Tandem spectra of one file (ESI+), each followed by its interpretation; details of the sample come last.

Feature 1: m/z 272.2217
87.045   8 (C4H7O2+), 98.060   45 (C5H8NO+), 116.071   100 (C5H10NO2+), 240.195   8 (C14H26NO2+), 272.222   16 (C15H30NO3+ precursor)
Identity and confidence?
Ion C15H30NO3+, likely [M+H]+ of C15H29NO3; structure open. Confidence 0.86. Eluted at 5.9 min.

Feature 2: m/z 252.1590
80.948   16, 84.045   9 (C4H6NO+), 95.086   16 (C7H11+), 105.070   10 (C8H9+), 107.086   6 (C8H11+), 121.065   8 (C8H9O+), 123.117   9 (C9H15+), 126.055   9 (C6H8NO2+), 138.091   11 (C8H12NO+), 147.117   7 (C11H15+), 150.091   10 (C9H12NO+), 161.133   10 (C12H17+), 170.080   8, 184.097   14 (C9H14NO3+), 189.127   10 (C13H17O+), 196.098   8 (C10H14NO3+), 206.155   21 (C13H20NO+), 217.123   9 (C14H17O2+), 228.950   11, 234.148   13, 235.133   28 (C14H19O3+), 252.159   100 (C14H22NO3+ precursor)
Best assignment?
Ion C14H22NO3+, likely [M+H]+ of C14H21NO3; structure open. Likely class: Prenol lipids. Confidence 0.83. Eluted at 5.0 min.

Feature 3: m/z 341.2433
109.102   5 (C8H13+), 153.138   5 (C9H17N2+), 154.123   100 (C9H16NO+), 170.118   4, 171.149   62 (C9H19N2O+), 172.133   4 (C9H18NO2+), 305.222   8, 306.207   6 (C18H28NO3+), 308.087   3, 308.122   3, 323.233   11 (C18H31N2O3+), 341.244   7 (C18H33N2O4+ precursor)
Best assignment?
Ion C18H33N2O4+, likely [M+H]+ of C18H32N2O4; structure open. Confidence 0.87. Eluted at 5.5 min.

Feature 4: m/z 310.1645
80.050   14 (C5H6N+), 108.045   19 (C6H6NO+), 109.101   12 (C8H13+), 111.117   51 (C8H15+), 134.060   20 (C8H8NO+), 138.055   16 (C7H8NO2+), 152.071   17 (C8H10NO2+), 154.050   34 (C7H8NO3+), 159.117   19 (C12H15+), 166.050   26 (C8H8NO3+), 172.060   13 (C7H10NO4+), 180.066   76 (C9H10NO3+), 196.096   21 (C10H14NO3+), 218.154   30 (C14H20NO+), 219.138   21 (C14H19O2+), 236.165   41 (C14H22NO2+), 246.148   25, 264.160   100 (C15H22NO3+), 282.170   55 (C15H24NO4+), 286.921   34, 308.135   12, 310.165   24 (C16H24NO5+ precursor)
Which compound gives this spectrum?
Composition C16H24NO5+; not identified further. Confidence 0.99. Eluted at 6.2 min.

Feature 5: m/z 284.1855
79.055   4 (C6H7+), 81.070   100 (C6H9+), 84.045   9 (C4H6NO+), 95.086   15 (C7H11+), 102.055   6 (C4H8NO2+), 130.050   11 (C5H8NO3+), 137.132   14 (C10H17+ (piece *CC=C(C)CCC=C(C)C)), 148.060   20 (C5H10NO4+)
What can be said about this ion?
Level 2: N-geranyl-L-glutamic acid | C15H26NO4 | [M]+ | CC(C)=CCCC(C)=CC[NH2+]C(CCC(=O)O)C(=O)O. Belongs to Organic acids and derivatives > Carboxylic acids and derivatives. Eluted at 5.5 min.

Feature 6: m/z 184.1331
79.055   18 (C6H7+), 81.070   30 (C6H9+), 83.050   8 (C5H7O+), 86.061   10, 93.070   41 (C7H9+), 95.086   17 (C7H11+), 97.065   16 (C6H9O+), 97.102   37 (C7H13+), 100.076   13, 107.086   14 (C8H11+), 111.117   12 (C8H15+), 113.964   7, 114.128   6, 121.101   100 (C9H13+), 131.086   10 (C10H11+), 138.128   65 (C9H16N+), 139.112   61 (C9H15O+), 149.096   19 (C10H13O+), 156.138   23 (C9H18NO+), 166.123   7 (C10H16NO+), 167.107   5 (C10H15O2+), 184.133   93 (C10H18NO2+ precursor)
Best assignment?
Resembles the [M+H-H2O]+ spectrum of Sebacic acid (O=C(O)CCCCCCCCC(=O)O, m/z 185.1172); the precursor differs by +HN -O. 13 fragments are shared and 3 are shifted. That gives C10H18NO2+. The formula is firmer than the structure. Eluted at 4.9 min.

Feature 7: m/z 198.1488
79.055   8 (C6H7+), 81.070   13 (C6H9+), 83.086   7 (C6H11+), 93.070   21 (C7H9+), 95.086   11 (C7H11+), 97.065   17 (C6H9O+), 100.076   10 (C5H10NO+), 107.086   27 (C8H11+), 109.102   7 (C8H13+), 111.081   8 (C7H11O+), 111.117   12 (C8H15+), 114.092   8 (C6H12NO+), 126.956   18, 135.117   69 (C10H15+), 144.966   15, 152.143   67 (C10H18N+), 153.127   28 (C10H17O+), 156.966   8, 163.112   8 (C11H15O+), 170.154   15 (C10H20NO+), 180.138   7 (C11H18NO+), 198.149   100 (C11H20NO2+ precursor)
Best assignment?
Composition C11H20NO2+; not identified further. Confidence 1.00. Eluted at 5.8 min.

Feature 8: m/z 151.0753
91.055   100 (C7H7+), 93.070   52 (C7H9+), 95.049   14 (C6H7O+), 103.054   11 (C8H7+), 109.065   60 (C7H9O+), 119.060   15, 121.065   6 (C8H9O+), 123.080   34 (C8H11O+), 139.075   18, 149.071   3, 151.075   89
Identity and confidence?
Composition C9H11O2+; not identified further. Confidence 0.99. Eluted at 5.4 min.

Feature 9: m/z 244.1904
81.070   9 (C6H9+), 83.086   8 (C6H11+), 93.070   3, 95.086   7 (C7H11+), 97.102   5 (C7H13+), 107.086   6 (C8H11+), 121.101   5 (C9H13+), 163.148   15 (C12H19+), 173.132   4 (C13H17+), 180.174   29 (C12H22N+), 181.159   6 (C12H21O+), 198.185   5 (C12H24NO+), 208.169   6 (C13H22NO+), 226.180   100 (C13H24NO2+)
Which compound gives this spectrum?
Ion C13H26NO3+, likely [M+H]+ of C13H25NO3; structure open. Likely class: Fatty Acyls. Confidence 0.99. Eluted at 7.3 min.
Candidates for C13H25NO3 [M+H]+, with the chance of each: 13-amino-13-oxotridecanoic acid, NC(=O)CCCCCCCCCCCC(=O)O (in silico), p=21% | not listed, p=79%

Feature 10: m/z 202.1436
79.055   3, 81.071   7 (C6H9+), 88.969   8, 93.070   7 (C7H9+), 97.065   4, 97.102   6 (C7H13+), 107.086   3, 111.117   3, 121.101   30 (C9H13+), 128.951   37, 133.970   5, 138.128   18 (C9H16N+), 139.112   20 (C9H15O+), 146.961   26, 149.096   8 (C10H13O+), 156.138   13 (C9H18NO+), 158.961   11, 166.123   6 (C10H16NO+), 167.107   5 (C10H15O2+), 176.972   5, 184.133   100 (C10H18NO2+)
Identity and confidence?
Ion C10H20NO3+, likely [M+H]+ of C10H19NO3; structure open. Confidence 0.97. Eluted at 4.9 min.
Candidates for C10H19NO3 [M+H]+, with the chance of each: 10-amino-10-oxodecanoic acid, NC(=O)CCCCCCCCC(=O)O, p=46% | not listed, p=54%

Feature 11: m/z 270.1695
95.086   4 (C7H11+), 105.070   5 (C8H9+), 121.065   5 (C8H9O+), 123.117   6 (C9H15+), 133.065   4 (C9H9O+), 138.091   7 (C8H12NO+), 142.086   15 (C7H12NO2+), 147.117   13 (C11H15+), 150.091   8 (C9H12NO+), 156.102   6 (C8H14NO2+), 161.132   5 (C12H17+), 168.102   8 (C9H14NO2+), 184.097   12 (C9H14NO3+), 186.076   10 (C8H12NO4+), 189.127   5 (C13H17O+), 196.097   5 (C10H14NO3+), 202.107   4 (C9H16NO4+), 206.154   6 (C13H20NO+), 214.107   5 (C10H16NO4+), 224.164   48 (C13H22NO2+), 252.159   6 (C14H22NO3+), 270.170   100 (C14H24NO4+ precursor)
Annotation?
Ion C14H24NO4+, likely [M+H]+ of C14H23NO4; structure open. Confidence 0.98. Eluted at 5.1 min.

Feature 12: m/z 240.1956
81.070   8 (C6H9+), 86.061   14 (C4H8NO+), 95.086   4 (C7H11+), 98.060   100 (C5H8NO+), 137.132   10 (C10H17+), 222.185   8 (C14H24NO+), 240.196   17 (C14H26NO2+ precursor)
Best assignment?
Composition C14H26NO2+; not identified further. Confidence 0.99. Eluted at 7.8 min.

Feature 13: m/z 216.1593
81.070   4, 93.070   6 (C7H9+), 95.086   4, 97.065   6 (C6H9O+), 107.086   7 (C8H11+), 111.117   3, 135.117   26 (C10H15+), 152.143   23 (C10H18N+), 153.127   15 (C10H17O+), 163.112   5 (C11H15O+), 170.154   8 (C10H20NO+), 180.138   6 (C11H18NO+), 198.149   100 (C11H20NO2+)
Annotation?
Ion C11H22NO3+, likely [M+H]+ of C11H21NO3; structure open. Confidence 1.00. Eluted at 5.7 min.
Candidates for C11H21NO3 [M+H]+, with the chance of each: 11-amino-11-oxoundecanoic acid, NC(=O)CCCCCCCCCC(=O)O (in silico), p=19% | 11-amino-2-oxoundecanoic acid, NCCCCCCCCCC(=O)C(=O)O, p=3% | not listed, p=78%

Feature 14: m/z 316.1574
81.070   17 (C6H9+), 87.044   3, 95.086   3, 121.101   5 (C9H13+), 123.117   100 (C9H15+), 141.127   56 (C9H17O+), 158.027   5 (C6H8NO2S+), 212.074   5 (C10H14NO2S+), 262.126   9 (C15H20NOS+), 280.137   23 (C15H22NO2S+), 298.147   47 (C15H24NO3S+)
Best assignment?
Ion C15H26NO4S+, likely [M+H]+ of C15H25NO4S; structure open. Confidence 0.87. Eluted at 6.6 min.

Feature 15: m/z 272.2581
87.045   13 (C4H7O2+), 100.112   1 (C6H14N+), 130.159   2 (C8H20N+), 142.159   2 (C9H20N+), 172.133   3 (C9H18NO2+), 186.222   10 (C12H28N+), 214.179   1, 216.196   4 (C12H26NO2+), 272.258   100 (C16H34NO2+ precursor)
What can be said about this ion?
Ion C16H34NO2+, likely [M]+ of C16H34NO2; structure open. Likely class: Fatty Acyls. Confidence 0.94. Eluted at 5.9 min.
Candidates for C16H34NO2 [M]+, with the chance of each: CCCC[N+](CCCC)(CCCC)CCCC(=O)O (in silico), p=24% | not listed, p=76%

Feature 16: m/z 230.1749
81.070   5 (C6H9+), 83.086   6 (C6H11+), 93.070   4 (C7H9+), 107.086   5 (C8H11+), 111.081   3, 149.132   17 (C11H17+), 159.117   3, 166.159   25 (C11H20N+), 167.143   8 (C11H19O+), 184.169   7 (C11H22NO+), 194.154   5 (C12H20NO+), 212.164   100 (C12H22NO2+)
What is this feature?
Ion C12H24NO3+, likely [M+H]+ of C12H23NO3; structure open. Likely class: Fatty Acyls. Confidence 0.98. Eluted at 6.6 min.
Candidates for C12H23NO3 [M+H]+, with the chance of each: 12-amino-12-oxododecanoic acid, NC(=O)CCCCCCCCCCC(=O)O (in silico), p=21% | not listed, p=79%

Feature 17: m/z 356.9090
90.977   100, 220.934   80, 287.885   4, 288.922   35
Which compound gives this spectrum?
Not annotated. Eluted at 6.9 min.

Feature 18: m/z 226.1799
81.070   21 (C6H9+), 83.086   18 (C6H11+), 84.960   17, 93.070   9 (C7H9+), 95.086   18 (C7H11+), 97.065   6 (C6H9O+), 97.102   14 (C7H13+), 107.086   18 (C8H11+), 110.097   5 (C7H12N+), 111.081   5 (C7H11O+), 114.091   5 (C6H12NO+), 121.101   14 (C9H13+), 124.112   7 (C8H14N+), 143.997   11, 162.007   21, 163.148   31 (C12H19+), 173.132   8 (C13H17+), 180.174   69 (C12H22N+), 181.158   9 (C12H21O+), 198.185   9 (C12H24NO+), 208.169   8 (C13H22NO+), 226.180   100 (C13H24NO2+ precursor)
Best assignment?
Composition C13H24NO2+; not identified further. Confidence 1.00. Eluted at 7.3 min.
Candidates, with the chance of each: 13-amino-13-oxotridecanoic acid, NC(=O)CCCCCCCCCCCC(=O)O as [M+H-H2O]+ (in silico), p=7% | 12-cyanododecanoic acid, N#CCCCCCCCCCCCC(=O)O as [M+H]+, p=4% | not listed, p=89%

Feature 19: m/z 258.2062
80.948   1, 81.070   21 (C6H9+), 83.086   4 (C6H11+), 84.045   7 (C4H6NO+), 86.061   8 (C4H8NO+), 87.045   16 (C4H7O2+), 95.086   15 (C7H11+), 97.101   2, 98.060   44 (C5H8NO+), 102.055   12 (C4H8NO2+), 104.071   3 (C4H10NO2+), 112.076   1, 116.071   34 (C5H10NO2+), 130.159   2 (C8H20N+), 137.132   7 (C10H17+), 142.159   5 (C9H20N+), 149.921   2, 156.103   2 (C8H14NO2+), 186.222   9 (C12H28N+), 202.216   2, 240.195   11 (C14H26NO2+), 258.206   100 (C14H28NO3+ precursor)
Identity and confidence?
Ion C14H28NO3+, likely [M+H]+ of C14H27NO3; structure open. Likely class: Carboxylic acids and derivatives. Confidence 0.94. Eluted at 5.6 min.
Candidates for C14H27NO3 [M+H]+, with the chance of each: CCCCCC=CCCCNC(C(=O)O)C(C)O, p=27% | CCCCCC(O)C=CCNC(C(=O)O)C(C)C, p=10% | CCCCCCC(O)C=CCNCCCC(=O)O (in silico), p=5% | not listed, p=58%

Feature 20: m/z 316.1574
81.070   17 (C6H9+), 83.086   3, 95.086   4, 121.101   6 (C9H13+), 123.117   100 (C9H15+), 141.127   50 (C9H17O+), 158.027   8 (C6H8NO2S+), 198.058   3, 210.058   3, 212.074   6 (C10H14NO2S+), 262.126   11 (C15H20NOS+), 280.136   29 (C15H22NO2S+), 298.147   50 (C15H24NO3S+)
Identity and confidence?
Ion C15H26NO4S+, likely [M+H]+ of C15H25NO4S; structure open. Confidence 0.87. Eluted at 6.0 min.

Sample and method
Instrument: Q Exactive
Sample: method: Q Exactive, positive mode, top5 DDA; run type: standard
Study: Pseudonitzschia Cell Extracts 191228
Tags: Pseudo-Nitzschia, Metabolomics, GNPS
MassIVE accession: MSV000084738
